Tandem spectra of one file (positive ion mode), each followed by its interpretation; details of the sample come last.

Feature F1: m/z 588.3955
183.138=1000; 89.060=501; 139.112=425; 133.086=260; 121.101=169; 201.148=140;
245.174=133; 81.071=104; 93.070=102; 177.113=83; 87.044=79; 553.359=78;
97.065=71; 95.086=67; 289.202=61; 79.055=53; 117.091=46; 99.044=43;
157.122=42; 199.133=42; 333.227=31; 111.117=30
Ion C27H58NO12+, likely [M+NH4]+ of C27H54O12; structure open. Retention time: 7.0 min.
Peak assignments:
79.055 = C6H7+
81.071 = C6H9+
87.044 = C4H7O2+
89.060 = C4H9O2+
93.070 = C7H9+
95.086 = C7H11+
97.065 = C6H9O+
99.044 = C5H7O2+
117.091 = C6H13O2+
121.101 = C9H13+
133.086 = C6H13O3+
139.112 = C9H15O+
157.122 = C9H17O2+
177.113 = C8H17O4+
183.138 = C11H19O2+
199.133 = C11H19O3+
201.148 = C11H21O3+
245.174 = C13H25O4+
289.202 = C15H29O5+
553.359 = C27H53O11+ loss of H2O + NH3

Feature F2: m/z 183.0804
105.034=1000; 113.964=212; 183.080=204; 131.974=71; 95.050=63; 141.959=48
Benzophenone, O=C(c1ccccc1)c1ccccc1; C13H10O, [M+H]+. No standard was run. Retention time: 9.5 min.
Peak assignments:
95.050 = C6H7O+ loss of C7H4
105.034 = C7H5O+ benzoyl
183.080 = precursor
Chance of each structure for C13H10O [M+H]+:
Benzophenone, O=C(c1ccccc1)c1ccccc1 (94%)
something else (6%)

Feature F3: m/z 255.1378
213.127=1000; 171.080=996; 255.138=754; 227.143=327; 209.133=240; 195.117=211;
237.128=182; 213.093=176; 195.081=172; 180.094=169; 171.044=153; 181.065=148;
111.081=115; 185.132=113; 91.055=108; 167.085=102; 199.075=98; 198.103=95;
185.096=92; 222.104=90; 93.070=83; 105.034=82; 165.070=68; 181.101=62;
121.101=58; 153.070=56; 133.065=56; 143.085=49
The ion is C17H19O2+. Retention time: 9.5 min.
Peak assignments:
91.055 = C7H7+
93.070 = C7H9+
105.034 = C7H5O+
111.081 = C7H11O+
121.101 = C9H13+
133.065 = C9H9O+
143.085 = C11H11+
153.070 = C12H9+
165.070 = C13H9+ loss of C4H10O2
167.085 = C13H11+ loss of C4H8O2
171.044 = C11H7O2+ loss of C6H12
171.080 = C12H11O+ loss of C5H8O
180.094 = C14H12+•
181.065 = C13H9O+ loss of C4H10O
181.101 = C14H13+ loss of C3H6O2
185.096 = C13H13O+ loss of C4H6O
185.132 = C14H17+ loss of C3H2O2
195.081 = C14H11O+ loss of C3H8O
195.117 = C15H15+ loss of C2H4O2
199.075 = C13H11O2+ loss of C4H8
209.133 = C16H17+ loss of CH2O2
213.127 = C15H17O+ loss of C2H2O
237.128 = C17H17O+ loss of H2O
255.138 = precursor

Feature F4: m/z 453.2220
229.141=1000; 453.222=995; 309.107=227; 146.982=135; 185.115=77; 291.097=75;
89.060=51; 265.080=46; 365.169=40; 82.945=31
Unknown. Retention time: 6.8 min.

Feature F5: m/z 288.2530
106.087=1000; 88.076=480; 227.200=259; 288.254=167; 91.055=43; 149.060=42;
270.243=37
Lauryl diethanolamide, CCCCCCCCCCCC(=O)N(CCO)CCO or a close isomer (C16H33NO3, [M+H]+). Class: Fatty Acyls. Retention time: 9.6 min.
Peak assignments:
88.076 = C4H10NO+
91.055 = C7H7+
106.087 = C4H12NO2+
227.200 = C14H27O2+ loss of C2H7NO
288.254 = precursor
Chance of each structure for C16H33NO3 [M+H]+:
Lauryl diethanolamide, CCCCCCCCCCCC(=O)N(CCO)CCO (16%)
something else (84%)

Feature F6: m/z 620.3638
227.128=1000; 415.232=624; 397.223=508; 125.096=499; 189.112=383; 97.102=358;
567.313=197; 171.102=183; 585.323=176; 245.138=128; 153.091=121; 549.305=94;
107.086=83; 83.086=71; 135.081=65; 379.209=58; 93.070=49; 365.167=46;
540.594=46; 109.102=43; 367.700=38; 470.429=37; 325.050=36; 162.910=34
Best ion formula, uncertain: C30H54NO12+. Retention time: 9.6 min.
Peak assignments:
83.086 = C6H11+
93.070 = C7H9+
97.102 = C7H13+
107.086 = C8H11+
109.102 = C8H13+
125.096 = C8H13O+
135.081 = C9H11O+
153.091 = C9H13O2+
171.102 = C9H15O3+
189.112 = C9H17O4+
227.128 = C12H19O4+
245.138 = C12H21O5+
397.223 = C21H33O7+

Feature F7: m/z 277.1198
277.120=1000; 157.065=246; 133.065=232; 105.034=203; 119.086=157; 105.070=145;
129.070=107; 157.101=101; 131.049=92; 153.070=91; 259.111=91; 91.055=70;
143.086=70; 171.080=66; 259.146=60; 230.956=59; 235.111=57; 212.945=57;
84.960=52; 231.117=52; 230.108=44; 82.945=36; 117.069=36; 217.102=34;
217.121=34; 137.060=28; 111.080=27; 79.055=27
The ion is C17H18NaO2+. Another ion of the same compound would help confirm this. Retention time: 9.6 min.
Peak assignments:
79.055 = C6H7+
91.055 = C7H7+
105.034 = C7H5O+
105.070 = C8H9+
111.080 = C7H11O+
117.069 = C9H9+
119.086 = C9H11+
129.070 = C10H9+
131.049 = C9H7O+
133.065 = C9H9O+
137.060 = C8H9O2+
143.086 = C11H11+
153.070 = C12H9+
157.065 = C11H9O+
157.101 = C12H13+
171.080 = C12H11O+
217.102 = C17H13+ loss of H5NaO2
235.111 = C15H16NaO+ loss of C2H2O
277.120 = precursor

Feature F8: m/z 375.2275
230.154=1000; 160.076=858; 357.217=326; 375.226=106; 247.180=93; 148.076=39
Ion C21H31N2O4+, likely [M+H]+ of C21H30N2O4; structure open. Retention time: 6.8 min.
Peak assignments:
160.076 = C10H10NO+
230.154 = C15H20NO+
247.180 = C15H23N2O+
375.226 = precursor
Chance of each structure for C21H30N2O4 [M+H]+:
Luvesilocin, CC(C)N(CCc1c[nH]c2cccc(OC(=O)CCCC(=O)O)c12)C(C)C (46%)
O=C(O)CCCCCCCCCC(=O)NCCc1c[nH]c2ccc(O)cc12 (in silico) (4%)
something else (50%)

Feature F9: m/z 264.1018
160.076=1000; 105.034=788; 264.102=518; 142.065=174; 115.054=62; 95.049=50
Ion C17H14NO2+, likely [M+H]+ of C17H13NO2; structure open. Retention time: 8.2 min.
Peak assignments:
95.049 = C6H7O+
105.034 = C7H5O+
115.054 = C9H7+
142.065 = C10H8N+
160.076 = C10H10NO+
264.102 = precursor

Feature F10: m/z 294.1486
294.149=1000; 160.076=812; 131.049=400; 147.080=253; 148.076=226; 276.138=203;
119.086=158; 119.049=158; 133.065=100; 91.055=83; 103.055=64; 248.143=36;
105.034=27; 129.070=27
Ion C19H20NO2+, likely [M+H]+ of C19H19NO2; structure open. Retention time: 9.5 min.
Peak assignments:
91.055 = C7H7+
103.055 = C8H7+
119.049 = C8H7O+
119.086 = C9H11+
131.049 = C9H7O+
133.065 = C9H9O+
147.080 = C10H11O+
148.076 = C9H10NO+
160.076 = C10H10NO+
276.138 = C19H18NO+ loss of H2O
294.149 = precursor

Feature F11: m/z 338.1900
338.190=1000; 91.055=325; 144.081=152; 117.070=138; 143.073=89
The ion is C25H24N+. Retention time: 8.9 min.
Peak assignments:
91.055 = C7H7+
117.070 = C9H9+
143.073 = C10H9N+•
144.081 = C10H10N+
338.190 = precursor

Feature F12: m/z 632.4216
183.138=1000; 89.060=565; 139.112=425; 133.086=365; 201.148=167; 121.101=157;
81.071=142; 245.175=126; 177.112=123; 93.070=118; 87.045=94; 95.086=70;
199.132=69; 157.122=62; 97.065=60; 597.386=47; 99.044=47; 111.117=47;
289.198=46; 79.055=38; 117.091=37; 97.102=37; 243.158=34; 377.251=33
Ion C29H62NO13+, likely [M+NH4]+ of C29H58O13; structure open. Retention time: 7.1 min.
Peak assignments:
81.071 = C6H9+
87.045 = C4H7O2+
89.060 = C4H9O2+
93.070 = C7H9+
95.086 = C7H11+
97.065 = C6H9O+
99.044 = C5H7O2+
111.117 = C8H15+
121.101 = C9H13+
133.086 = C6H13O3+
139.112 = C9H15O+
157.122 = C9H17O2+
177.112 = C8H17O4+
183.138 = C11H19O2+
199.132 = C11H19O3+
201.148 = C11H21O3+
245.175 = C13H25O4+
597.386 = C29H57O12+ loss of H2O + NH3

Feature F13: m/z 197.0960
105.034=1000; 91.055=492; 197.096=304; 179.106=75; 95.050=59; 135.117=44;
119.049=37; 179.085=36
The ion is C14H13O+. Retention time: 9.6 min.
Peak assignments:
91.055 = C7H7+
95.050 = C6H7O+
105.034 = C7H5O+ loss of C7H8
197.096 = precursor

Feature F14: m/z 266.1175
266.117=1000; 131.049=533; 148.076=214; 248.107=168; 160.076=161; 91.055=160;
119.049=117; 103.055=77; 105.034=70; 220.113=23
Ion C17H16NO2+, likely [M+H]+ of C17H15NO2; structure open. Class: Organooxygen compounds. Retention time: 8.1 min.
Peak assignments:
91.055 = C7H7+
103.055 = C8H7+
105.034 = C7H5O+
119.049 = C8H7O+
131.049 = C9H7O+
148.076 = C9H10NO+
160.076 = C10H10NO+
220.113 = C16H14N+ loss of CH2O2
248.107 = C17H14NO+ loss of H2O
266.117 = precursor
Chance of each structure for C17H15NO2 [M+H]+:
2-phenacyl-3,4-dihydroisoquinolin-1-one, O=C(CN1CCc2ccccc2C1=O)c1ccccc1 (18%)
CC1c2ccccc2C(=O)N1CC(=O)c1ccccc1 (in silico) (12%)
something else (70%)

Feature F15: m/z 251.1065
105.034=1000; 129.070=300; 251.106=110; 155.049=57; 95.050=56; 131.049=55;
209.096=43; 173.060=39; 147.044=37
The ion is C17H15O2+. Retention time: 9.3 min.
Peak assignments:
95.050 = C6H7O+
105.034 = C7H5O+
129.070 = C10H9+
131.049 = C9H7O+
155.049 = C11H7O+ loss of C6H8O
209.096 = C15H13O+ loss of C2H2O
251.106 = precursor

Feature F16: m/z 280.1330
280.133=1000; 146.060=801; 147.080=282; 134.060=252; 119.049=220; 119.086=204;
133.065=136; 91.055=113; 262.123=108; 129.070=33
Ion C18H18NO2+, likely [M+H]+ of C18H17NO2; structure open. Retention time: 9.2 min.
Peak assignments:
91.055 = C7H7+
119.049 = C8H7O+
119.086 = C9H11+
129.070 = C10H9+
133.065 = C9H9O+
134.060 = C8H8NO+
146.060 = C9H8NO+
147.080 = C10H11O+
262.123 = C18H16NO+ loss of H2O
280.133 = precursor
Chance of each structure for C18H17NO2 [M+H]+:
2-[2-(4-ethylphenyl)-2-oxoethyl]-3H-isoindol-1-one, CCc1ccc(C(=O)CN2Cc3ccccc3C2=O)cc1 (31%)
2-[4-[2-(4-ethylphenyl)-2-oxoethoxy]phenyl]acetonitrile, CCc1ccc(C(=O)COc2ccc(CC#N)cc2)cc1 (11%)
something else (58%)

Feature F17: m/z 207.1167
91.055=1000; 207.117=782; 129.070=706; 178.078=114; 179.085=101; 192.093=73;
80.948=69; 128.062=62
The ion is C16H15+. Retention time: 9.7 min.
Peak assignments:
91.055 = C7H7+
129.070 = C10H9+ loss of C6H6
178.078 = C14H10+•
179.085 = C14H11+ loss of C2H4
207.117 = precursor

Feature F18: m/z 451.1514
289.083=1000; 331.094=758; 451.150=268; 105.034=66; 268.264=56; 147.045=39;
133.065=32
Not annotated. Retention time: 9.5 min.

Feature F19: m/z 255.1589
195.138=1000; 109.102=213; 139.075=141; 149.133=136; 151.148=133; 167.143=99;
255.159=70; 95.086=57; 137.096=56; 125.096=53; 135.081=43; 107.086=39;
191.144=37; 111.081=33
Ion C14H23O4+, likely [M+H]+ of C14H22O4; structure open. Retention time: 8.3 min.
Peak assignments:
95.086 = C7H11+
109.102 = C8H13+
125.096 = C8H13O+
135.081 = C9H11O+
137.096 = C9H13O+
139.075 = C8H11O2+
149.133 = C11H17+
151.148 = C11H19+
167.143 = C11H19O+ loss of C3H4O3
195.138 = C12H19O2+ loss of C2H4O2
255.159 = precursor

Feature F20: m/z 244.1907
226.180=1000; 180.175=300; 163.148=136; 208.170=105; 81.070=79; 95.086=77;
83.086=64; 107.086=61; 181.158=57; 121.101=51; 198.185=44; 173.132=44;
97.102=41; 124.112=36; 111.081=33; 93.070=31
Ion C13H26NO3+, likely [M+H]+ of C13H25NO3; structure open. Class: Fatty Acyls. Retention time: 7.3 min.
Peak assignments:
81.070 = C6H9+
83.086 = C6H11+
95.086 = C7H11+
97.102 = C7H13+
107.086 = C8H11+
121.101 = C9H13+
163.148 = C12H19+ loss of CH7NO3
173.132 = C13H17+ loss of H9NO3
180.175 = C12H22N+ loss of CH2O2 + H2O
181.158 = C12H21O+ loss of CH5NO2
198.185 = C12H24NO+ loss of CH2O2
208.170 = C13H22NO+ loss of 2 H2O
226.180 = C13H24NO2+ loss of H2O
Chance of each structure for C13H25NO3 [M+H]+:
13-amino-13-oxotridecanoic acid, NC(=O)CCCCCCCCCCCC(=O)O (in silico) (21%)
something else (79%)

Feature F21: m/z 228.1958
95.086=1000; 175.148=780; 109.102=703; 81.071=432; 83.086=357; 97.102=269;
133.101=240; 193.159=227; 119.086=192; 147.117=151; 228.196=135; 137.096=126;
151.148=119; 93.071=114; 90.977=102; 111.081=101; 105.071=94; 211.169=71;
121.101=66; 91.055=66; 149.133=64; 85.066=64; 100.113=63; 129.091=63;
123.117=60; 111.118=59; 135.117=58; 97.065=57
The ion is C13H26NO2+. Retention time: 8.1 min.
Peak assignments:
81.071 = C6H9+
83.086 = C6H11+
85.066 = C5H9O+
91.055 = C7H7+
93.071 = C7H9+
95.086 = C7H11+
97.065 = C6H9O+
97.102 = C7H13+
100.113 = C6H14N+
105.071 = C8H9+
109.102 = C8H13+
111.081 = C7H11O+
111.118 = C8H15+
119.086 = C9H11+
121.101 = C9H13+
123.117 = C9H15+
129.091 = C7H13O2+ loss of C6H13N
133.101 = C10H13+ loss of C3H13NO2
135.117 = C10H15+ loss of C3H11NO2
147.117 = C11H15+ loss of C2H11NO2
149.133 = C11H17+ loss of C2H9NO2
151.148 = C11H19+ loss of C2H7NO2
175.148 = C13H19+ loss of 2 H2O + NH3
193.159 = C13H21O+ loss of H2O + NH3
211.169 = C13H23O2+ loss of NH3
228.196 = precursor

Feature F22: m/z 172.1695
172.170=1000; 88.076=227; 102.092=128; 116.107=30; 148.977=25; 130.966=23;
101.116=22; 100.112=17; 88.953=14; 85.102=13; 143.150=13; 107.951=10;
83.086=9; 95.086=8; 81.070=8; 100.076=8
Ion C10H22NO+, likely [M+H]+ of C10H21NO; structure open. Retention time: 9.0 min.
Peak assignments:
85.102 = C6H13+ loss of C4H9NO
88.076 = C4H10NO+ loss of C6H12
100.112 = C6H14N+ loss of C4H8O
102.092 = C5H12NO+ loss of C5H10
116.107 = C6H14NO+ loss of C4H8
172.170 = precursor
Chance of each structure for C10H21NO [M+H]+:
Decanamide, CCCCCCCCCC(N)=O (12%)
N,N-Dimethyloctanamide, CCCCCCCC(=O)N(C)C (7%)
something else (81%)

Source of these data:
Source given for the study: environmental samples
Acquired on: Q Exactive
Preparation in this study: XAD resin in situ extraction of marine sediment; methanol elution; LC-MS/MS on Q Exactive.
Extract: XAD resin in situ extraction
Material: marine sediment
Title: LC-MS/MS of XAD in situ extraction of marine sediment
